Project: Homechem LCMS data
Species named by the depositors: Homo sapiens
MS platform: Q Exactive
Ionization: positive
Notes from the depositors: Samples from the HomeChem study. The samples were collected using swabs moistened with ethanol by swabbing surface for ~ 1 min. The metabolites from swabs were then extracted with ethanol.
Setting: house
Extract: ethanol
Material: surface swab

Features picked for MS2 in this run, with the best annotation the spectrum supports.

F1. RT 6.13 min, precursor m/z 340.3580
S (>30%): m/z 340.3578 [C22H46NO+ precursor] / 155.1432 [C10H19O+ loss of C12H27N]
M (5-30%): m/z 186.2217 [C12H28N+ loss of C10H18O] / 113.0962 [C7H13O+] / 95.0856 [C7H11+] / 85.1013 [C6H13+]
W (<5%): m/z 81.0701 [C6H9+]
Interpretation: Composition C22H46NO+; not identified further. Confidence 1.00.

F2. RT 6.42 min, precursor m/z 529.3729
S (>30%): m/z 247.2061 [C17H27O+] / 133.0860 / 121.0650 [C8H9O+] / 89.0599
M (5-30%): m/z 529.3786 [C29H53O8+ precursor] / 291.2323 [C19H31O2+] / 209.1180 [C12H17O3+] / 177.1122 / 165.0913 [C10H13O2+] / 163.1121 [C11H15O+] / 149.0964 [C10H13O+] / 147.0807 [C10H11O+] / 135.0804 [C9H11O+] / 121.1011 [C9H13+] / 119.0854 [C9H11+] / 107.0857 [C8H11+] / 95.0856 [C7H11+] / 93.0702 [C7H9+] / 91.0545 [C7H7+] / 87.0443 [C4H7O2+] / 85.1014 [C6H13+]
W (<5%): m/z 403.2321 [C20H35O8+ loss of C9H18] / 303.1434 / 150.1000 / 149.1325 / 145.1015 / 135.1171 / 125.0965 / 123.1167 / 123.0806 / 119.0495 [C8H7O+] / 109.1013 / 107.0490 / 105.0701 [C8H9+] / 95.0492 [C6H7O+] / 81.0701
Interpretation: Ion formula probably C29H53O8+. Confidence 0.56.

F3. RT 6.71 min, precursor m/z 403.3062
S (>30%): m/z 129.0547 [C6H9O3+] / 111.0442 [C6H7O2+] / 109.1013 [C8H13+] / 95.0856 [C7H11+] / 85.1014 [C6H13+] / 85.0286 [C4H5O2+] / 83.0494 [C5H7O+] / 81.0702 [C6H9+]
M (5-30%): m/z 385.2956 [C22H41O5+ loss of H2O] / 257.2478 [C16H33O2+ loss of C6H10O4] / 239.2371 [C16H31O+ loss of C6H12O5] / 147.0653 [C6H11O4+] / 137.1329 [C10H17+] / 123.1170 [C9H15+] / 99.0442 [C5H7O2+] / 97.1013 [C7H13+] / 91.0391 [C3H7O3+] / 87.0442 [C4H7O2+] / 83.0858 [C6H11+] / 81.0337 [C5H5O+]
W (<5%): m/z 403.3064 [C22H43O6+ precursor] / 367.2836 / 221.2263 / 151.1480 / 121.1014 / 117.0547 / 111.1169 / 107.0857 / 103.0390 / 93.0700
Interpretation: Composition C22H43O6+; not identified further. Confidence 1.00.

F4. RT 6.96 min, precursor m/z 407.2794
S (>30%): m/z 149.0236 [C8H5O3+]
M (5-30%): m/z 407.2796 [C24H39O5+ precursor] / 389.2485 / 257.2378 / 167.0341 [C8H7O4+] / 145.1016 [C11H13+] / 133.1016 [C10H13+] / 121.1013 [C9H13+] / 119.0860 [C9H11+] / 111.1172 [C8H15+] / 109.1015 [C8H13+] / 107.0856 [C8H11+] / 105.0701 [C8H9+] / 97.0652 [C6H9O+] / 95.0856 [C7H11+] / 93.0702 [C7H9+] / 91.0543 [C7H7+] / 81.0701 [C6H9+]
W (<5%): m/z 389.2953 / 371.2941 / 256.2364 / 185.1318 / 171.1169 [C13H15+] / 161.1326 / 159.1163 [C12H15+] / 157.1017 / 149.1326 [C11H17+] / 147.1173 / 135.1172 [C10H15+] / 123.1174 [C9H15+] / 109.0651 / 97.1016 [C7H13+] / 85.1014 / 85.0650 [C5H9O+] / 83.0859 / 79.0546 [C6H7+]
Interpretation: Likely formula C24H38O5 ([M+H]+, ion C24H39O5+). Confidence 0.91.

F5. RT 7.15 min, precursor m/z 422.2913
S (>30%): m/z 149.0237 [C8H5O3+] / 133.0863 / 127.1120 [C8H15O+] / 109.1014 [C8H13+] / 89.0600
M (5-30%): m/z 405.3595 / 340.2754 / 195.1235 [C8H19O5+] / 177.1122 / 163.0970 [C7H15O4+] / 151.0967 [C6H15O4+] / 126.1341 / 117.0546 [C5H9O3+] / 113.0964 [C7H13O+] / 107.0708 [C4H11O3+] / 103.0392 [C4H7O3+] / 97.1016 [C7H13+] / 95.0858 [C7H11+] / 87.0443 [C4H7O2+] / 85.1015 [C6H13+] / 83.0859 [C6H11+] / 81.0702 [C6H9+]
W (<5%): m/z 151.9519 / 121.1014 [C9H13+] / 107.0854 [C8H11+] / 105.0702 [C8H9+] / 77.0244 [C2H5O3+]
Interpretation: Ion formula probably C24H40NO5+. Confidence 0.53.

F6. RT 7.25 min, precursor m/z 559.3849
S (>30%): m/z 175.0969 [C8H15O4+] / 111.0443 [C6H7O2+] / 83.0858 [C6H11+] / 83.0495 [C5H7O+]
M (5-30%): m/z 541.3757 [C30H53O8+ loss of H2O] / 303.1446 [C14H23O7+] / 285.1337 [C14H21O6+] / 157.0863 [C8H13O3+] / 139.0755 [C8H11O2+] / 129.0914 [C7H13O2+] / 129.0548 [C6H9O3+] / 111.0807 [C7H11O+] / 109.1015 [C8H13+] / 101.0600 [C5H9O2+] / 95.0857 [C7H11+] / 85.1015 [C6H13+] / 81.0702 [C6H9+] / 81.0338 [C5H5O+]
W (<5%): m/z 523.3593 / 385.2953 [C22H41O5+ loss of C8H14O4] / 249.1122 / 239.2381 / 229.1083 / 123.1170 / 121.0651 / 99.0445 / 97.1014 [C7H13+] / 95.0492 [C6H7O+] / 93.0700 [C7H9+] / 93.0337 / 87.0443 / 85.0288 / 79.0547
Interpretation: Likely formula C30H54O9 ([M+H]+, ion C30H55O9+). Confidence 0.79.

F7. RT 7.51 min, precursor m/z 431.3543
S (>30%): m/z 129.0546 [C6H9O3+] / 109.1013 [C8H13+] / 107.0859 [C8H11+] / 95.0857 [C7H11+] / 81.0702 [C6H9+]
M (5-30%): m/z 413.3302 / 201.1652 / 199.1478 [C15H19+] / 185.1325 [C14H17+] / 173.1327 [C13H17+] / 161.1325 [C12H17+] / 159.1172 [C12H15+] / 149.1328 [C11H17+] / 149.0237 [C8H5O3+] / 147.1172 [C11H15+] / 147.0655 / 145.1014 [C11H13+] / 137.1326 [C10H17+] / 135.1171 [C10H15+] / 133.1015 [C10H13+] / 125.0962 [C8H13O+] / 123.1172 [C9H15+] / 123.0804 [C8H11O+] / 121.1016 [C9H13+] / 119.0858 [C9H11+] / 111.0442 [C6H7O2+] / 105.0701 [C8H9+] / 99.0441 [C5H7O2+] / 97.1014 [C7H13+] / 93.0701 [C7H9+] / 85.1015 [C6H13+] / 85.0649 [C5H9O+] / 83.0858 [C6H11+] / 83.0493 [C5H7O+] / 81.0338 [C5H5O+] / 79.0546 [C6H7+]
Interpretation: Composition C28H47O3+; not identified further. Confidence 0.98.

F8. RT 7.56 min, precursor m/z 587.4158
S (>30%): m/z 587.4144 [C32H59O9+ precursor] / 111.0443 [C6H7O2+]
M (5-30%): m/z 569.4055 [C32H57O8+ loss of H2O] / 317.1722 / 313.1653 [C16H25O6+] / 203.1279 [C10H19O4+] / 139.1120 [C9H15O+] / 129.0549 [C6H9O3+] / 125.0963 [C8H13O+] / 121.1013 [C9H13+] / 109.1014 [C8H13+] / 97.1013 [C7H13+] / 95.0857 [C7H11+] / 93.0702 [C7H9+] / 83.0856 [C6H11+] / 83.0494 [C5H7O+] / 81.0702 [C6H9+] / 81.0338 [C5H5O+]
W (<5%): m/z 551.3964 [C32H55O7+ loss of 2 H2O] / 385.2957 / 331.1755 [C16H27O7+] / 299.1498 / 277.1424 / 261.1481 / 239.2371 / 189.1123 [C9H17O4+] / 185.1180 [C10H17O3+] / 149.0963 [C10H13O+] / 123.1171 / 119.0860 / 111.1168 [C8H15+] / 107.0858 [C8H11+] / 97.0651 [C6H9O+] / 95.0493 [C6H7O+] / 85.1016 [C6H13+] / 79.0546 [C6H7+]
Interpretation: Likely formula C32H58O9 ([M+H]+, ion C32H59O9+). Confidence 0.82.

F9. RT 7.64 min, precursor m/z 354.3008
S (>30%): m/z 354.3008 [C21H40NO3+ precursor] / 312.2903 [C19H38NO2+ loss of C2H2O] / 280.2640 [C18H34NO+ loss of C3H6O2]
M (5-30%): m/z 263.2371 [C18H31O+ loss of C3H9NO2] / 245.2261 [C18H29+ loss of C3H11NO3] / 186.1489 [C10H20NO2+ loss of C11H20O] / 154.1227 [C9H16NO+] / 142.1592 [C9H20N+] / 133.1015 [C10H13+] / 109.1014 [C8H13+] / 97.1014 [C7H13+] / 95.0857 [C7H11+] / 83.0858 [C6H11+] / 81.0703 [C6H9+]
W (<5%): m/z 322.2732 / 189.1638 / 161.1327 / 147.1173 / 137.0958 / 135.1169 / 121.1012 / 119.0856 / 111.1171 / 107.0855 / 97.0649 / 93.0700
Interpretation: Composition C21H40NO3+; not identified further. Confidence 0.98.

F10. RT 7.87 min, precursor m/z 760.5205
S (>30%): m/z 469.2418 / 189.1120 [C9H17O4+] / 125.0964 [C8H13O+] / 111.0442 [C6H7O2+] / 97.1013 [C7H13+]
M (5-30%): m/z 725.4875 [C40H69O11+ loss of H2O + NH3] / 707.4733 [C40H67O10+ loss of 2 H2O + NH3] / 555.3888 [C31H55O8+] / 537.3784 [C31H53O7+] / 299.1500 [C15H23O6+] / 263.1281 [C15H19O4+] / 227.1298 / 175.0966 [C8H15O4+] / 173.1313 / 171.1025 [C9H15O3+] / 153.0908 [C9H13O2+] / 135.0805 [C9H11O+] / 121.1012 [C9H13+] / 119.0855 [C9H11+] / 117.0911 [C6H13O2+] / 109.1013 [C8H13+] / 107.0857 [C8H11+] / 95.0856 [C7H11+] / 95.0495 [C6H7O+] / 83.0856 [C6H11+] / 83.0494 [C5H7O+] / 81.0701 [C6H9+] / 79.0546 [C6H7+]
W (<5%): m/z 620.0521 / 557.6805 / 294.7800 / 182.1200 / 105.0701 / 97.0650 [C6H9O+] / 93.0700 [C7H9+] / 85.1013 [C6H13+]
Interpretation: Likely formula C40H70O12 ([M+NH4]+, ion C40H74NO12+). Confidence 0.93.

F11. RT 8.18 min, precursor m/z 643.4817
S (>30%): m/z 625.4678 [C36H65O8+ loss of H2O] / 483.3684 [C28H51O6+ loss of C8H16O3] / 387.2379 [C20H35O7+] / 369.2273 [C20H33O6+] / 227.1281 [C12H19O4+] / 189.1124 [C9H17O4+] / 125.0962 [C8H13O+] / 97.1013 [C7H13+]
M (5-30%): m/z 455.3746 [C27H51O5+ loss of C9H16O4] / 347.2215 [C21H31O4+] / 317.1732 / 313.2729 [C19H37O3+] / 277.1801 [C17H25O3+] / 245.1388 [C12H21O5+] / 239.2377 [C16H31O+] / 199.1339 [C11H19O3+] / 171.1014 [C9H15O3+] / 153.0910 [C9H13O2+] / 143.1066 [C8H15O2+] / 137.1327 [C10H17+] / 135.0801 [C9H11O+] / 123.1166 [C9H15+] / 109.1013 [C8H13+] / 107.0856 [C8H11+] / 95.0858 [C7H11+] / 93.0699 [C7H9+] / 87.0445 [C4H7O2+] / 85.1016 [C6H13+] / 83.0857 [C6H11+] / 81.0702 [C6H9+] / 79.0545 [C6H7+]
W (<5%): m/z 342.9421 / 114.9509 / 91.9585
Interpretation: Likely formula C36H66O9 ([M+H]+, ion C36H67O9+). Confidence 0.99.

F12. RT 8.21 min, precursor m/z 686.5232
S (>30%): m/z 651.4836 [C38H67O8+ loss of H2O + NH3] / 369.2308 [C23H31NO3+•] / 227.1282 [C12H19O4+] / 189.1127 [C9H17O4+] / 125.0962 [C8H13O+] / 107.0858 [C8H11+] / 97.1013 [C7H13+]
M (5-30%): m/z 641.3682 / 509.3867 / 481.3895 [C29H53O5+] / 387.2398 [C20H35O7+] / 339.2916 [C24H37N+•] / 283.9835 / 259.1689 [C17H23O2+] / 245.1401 / 171.1020 [C9H15O3+] / 153.0910 [C9H13O2+] / 149.0967 [C10H13O+] / 143.1072 [C8H15O2+] / 135.1168 [C10H15+] / 135.0806 [C9H11O+] / 121.1009 [C9H13+] / 111.0809 [C7H11O+] / 109.1013 [C8H13+] / 106.9480 / 105.0700 [C8H9+] / 101.0596 [C5H9O2+] / 100.9948 / 95.0857 [C7H11+] / 93.0699 [C7H9+] / 83.0859 [C6H11+] / 81.0702 [C6H9+] / 79.0547 [C6H7+]
Interpretation: Composition C38H72NO9+; not identified further. Confidence 0.93.
